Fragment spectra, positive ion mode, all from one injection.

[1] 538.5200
252.2681 11 C17H34N+
253.2703 2
256.2616 2
264.2679 100 C18H34N+
265.2712 21
266.2737 1
282.2793 13 C18H36NO+
283.2819 4
490.4937 2
502.4981 9 C34H64NO+ (loss of 2 H2O)
503.5014 2
520.5090 82 C34H66NO2+ (loss of H2O)
521.5134 29
522.5144 6
Assignment: Fragments are those of a ceramide. Mass fits Cer 18:1;O2/16:0, C34H67NO3, as [M+H]+. Double-bond positions are not determined. Retention time: 9.9 min.

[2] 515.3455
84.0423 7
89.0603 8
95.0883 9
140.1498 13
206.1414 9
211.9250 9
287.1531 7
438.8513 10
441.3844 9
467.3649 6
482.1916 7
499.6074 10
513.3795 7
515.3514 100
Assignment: No confident match or formula. Retention time: 10.2 min.

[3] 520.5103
95.0854 6 C7H11+
96.1349 4
158.1333 5
173.0908 4
252.2672 4 C17H34N+
253.2747 5
264.2672 100 C18H34N+
265.2732 16
280.2613 5 C18H34NO+
282.2779 18 C18H36NO+
517.3397 12
518.3261 6
518.3616 5
520.5086 35 C34H66NO2+ precursor
Assignment: Composition C34H66NO2+; not identified further. Likely class: Sphingolipids. Retention time: 9.9 min.

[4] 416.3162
76.0397 22 C2H6NO2+
109.1009 4 C8H13+
121.1029 7
133.1000 4 C10H13+
135.1130 5
161.1299 4
173.1349 4
189.1619 5 C14H21+
213.1638 8 C16H21+
229.1940 6 C17H25+
323.2728 24 C24H35+ (loss of C2H7NO3)
341.2830 16 C24H37O+ (loss of C2H5NO2)
342.2798 6 C23H36NO+ (loss of C3H6O2)
416.3159 100 C26H42NO3+ precursor
Assignment: [M+H-H2O]+ of C26H43NO4: Glycolithocholic acid, CC(CCC(=O)NCC(=O)O)C1CCC2C3CCC4CC(O)CCC4(C)C3CCC12C, or an isomer much like it. Likely class: Steroids and steroid derivatives. Retention time: 10.4 min.
Structure candidates for C26H43NO4 [M+H-H2O]+, most likely first: Glycolithocholic acid, CC(CCC(=O)NCC(=O)O)C1CCC2C3CCC4CC(O)CCC4(C)C3CCC12C 0.46 | none of these 0.54

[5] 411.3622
81.0713 2
83.0487 2 C5H7O+
83.0859 16 C6H11+
84.0893 1
97.0648 6 C6H9O+
97.1013 4 C7H13+
98.0691 1
109.0660 9
123.1167 1 C9H15+
139.1492 2
163.1527 1
271.2047 1 C19H27O+
393.3516 1 C29H45+ (loss of H2O)
411.3624 100 C29H47O+ precursor
Assignment: Ion C29H47O+, likely [M+H]+ of C29H46O; structure open. Likely class: Steroids and steroid derivatives. Retention time: 9.7 min.
Structure candidates for C29H46O [M+H]+, most likely first: Stigmasta-4,22-dien-3-one, CCC(C=CC(C)C1CCC2C3CCC4=CC(=O)CCC4(C)C3CCC12C)C(C)C 0.49 | C=C(C)C(C)(C)CCC(C)C1CCC2C3CCC4=CC(=O)CCC4(C)C3CCC12C 0.04 | CCC(=CCC(C)C)C(C)C1CCC2C3CCC4=CC(=O)CCC4(C)C3CCC12C 0.04 | none of these 0.43

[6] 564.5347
252.2632 6
262.2505 19 C18H32N+
264.2674 100 C18H34N+
265.2724 18
282.2748 24
311.3147 6
327.3400 5
457.2769 5
546.5217 43 C36H68NO2+ (loss of H2O)
547.5232 17
548.5329 5
561.3292 24
561.5068 8
562.3234 22
Assignment: Ion C36H70NO3+, likely [M+H]+ of C36H69NO3; structure open. Likely class: Sphingolipids. Retention time: 9.9 min.

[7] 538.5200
236.2377 2
252.2675 12 C17H34N+
253.2695 3
256.2631 2
264.2675 100 C18H34N+
265.2715 24
266.2718 2
282.2784 20 C18H36NO+
283.2796 4
502.4973 8 C34H64NO+ (loss of 2 H2O)
503.5048 2
520.5089 52 C34H66NO2+ (loss of H2O)
521.5124 19
522.5130 4
Assignment: [M+H]+ of Cer 18:1;O2/16:0, C34H67NO3 (rule-based lipid annotation). Double-bond positions are not determined. Retention time: 9.9 min.

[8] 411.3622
81.0682 1
83.0862 16 C6H11+
84.0887 1
97.0640 10 C6H9O+
97.0997 3 C7H13+
109.0638 9 C7H9O+
109.0981 1
139.1489 3
140.1514 1
189.1667 1
271.2102 1
273.2182 1 C19H29O+
327.2655 1 C23H35O+ (loss of C6H12)
411.3625 100 C29H47O+ precursor
Assignment: Ion C29H47O+, likely [M+H]+ of C29H46O; structure open. Likely class: Steroids and steroid derivatives. Retention time: 9.7 min.
Structure candidates for C29H46O [M+H]+, most likely first: Stigmasta-4,22-dien-3-one, CCC(C=CC(C)C1CCC2C3CCC4=CC(=O)CCC4(C)C3CCC12C)C(C)C 0.49 | C=C(C)C(C)(C)CCC(C)C1CCC2C3CCC4=CC(=O)CCC4(C)C3CCC12C 0.04 | CCC(=CCC(C)C)C(C)C1CCC2C3CCC4=CC(=O)CCC4(C)C3CCC12C 0.04 | none of these 0.43

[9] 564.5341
252.2679 10 C17H34N+
253.2774 5
262.2552 27
264.2678 100 C18H34N+
265.2702 15
282.2789 33 C18H36NO+
310.3136 13
515.3144 9
528.5190 7
546.5260 71 C36H68NO2+ (loss of H2O)
547.5253 16
548.5369 7
561.3282 23
562.3260 16
Assignment: Head-group and chain ions give ceramide: Cer 18:1;O2/18:1, C36H69NO3, [M+H]+. Retention time: 10.0 min.

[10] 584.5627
268.2655 8
268.3044 7
280.2993 25 C19H38N+
284.2905 7
298.3114 53 C19H40NO+
299.3113 12
316.3191 8 C19H42NO2+
340.3201 7 C21H42NO2+
548.5378 22 C36H70NO2+ (loss of 2 H2O)
549.5428 14
564.5336 8
566.5522 58 C36H72NO3+ (loss of H2O)
567.5547 23
584.5618 100 C36H74NO4+ precursor
Assignment: Ion C36H74NO4+, likely [M+H]+ of C36H73NO4; structure open. Likely class: Sphingolipids. Retention time: 9.9 min.

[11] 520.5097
236.2358 3
252.2676 7 C17H34N+
254.2342 1
264.2677 100 C18H34N+
265.2694 20
266.2714 4
282.2785 10 C18H36NO+
283.2869 4
490.5081 2
502.5038 5
503.4833 2
506.4886 2
518.3371 3
520.5097 55 C34H66NO2+ precursor
Assignment: Composition C34H66NO2+; not identified further. Likely class: Sphingolipids. Retention time: 9.9 min.

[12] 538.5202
252.2692 8 C17H34N+
253.2701 2
256.2654 2
264.2682 100 C18H34N+
265.2706 19
266.2753 3
282.2787 18 C18H36NO+
283.2794 4
490.4910 2
502.4985 8 C34H64NO+ (loss of 2 H2O)
503.5023 4
520.5098 88 C34H66NO2+ (loss of H2O)
521.5139 31
522.5203 5
Assignment: Level 3: Cer 18:1;O2/16:0 | C34H67NO3 | [M+H]+. Double-bond positions are not determined. Retention time: 9.9 min.

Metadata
Organism or sample type: Homo sapiens
Instrument: maXis
Study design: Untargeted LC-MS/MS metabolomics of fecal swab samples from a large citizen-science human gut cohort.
Material: feces
Clinical group: healthy
Extract: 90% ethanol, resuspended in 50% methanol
Study: AmericanGut3K dataset
Accession: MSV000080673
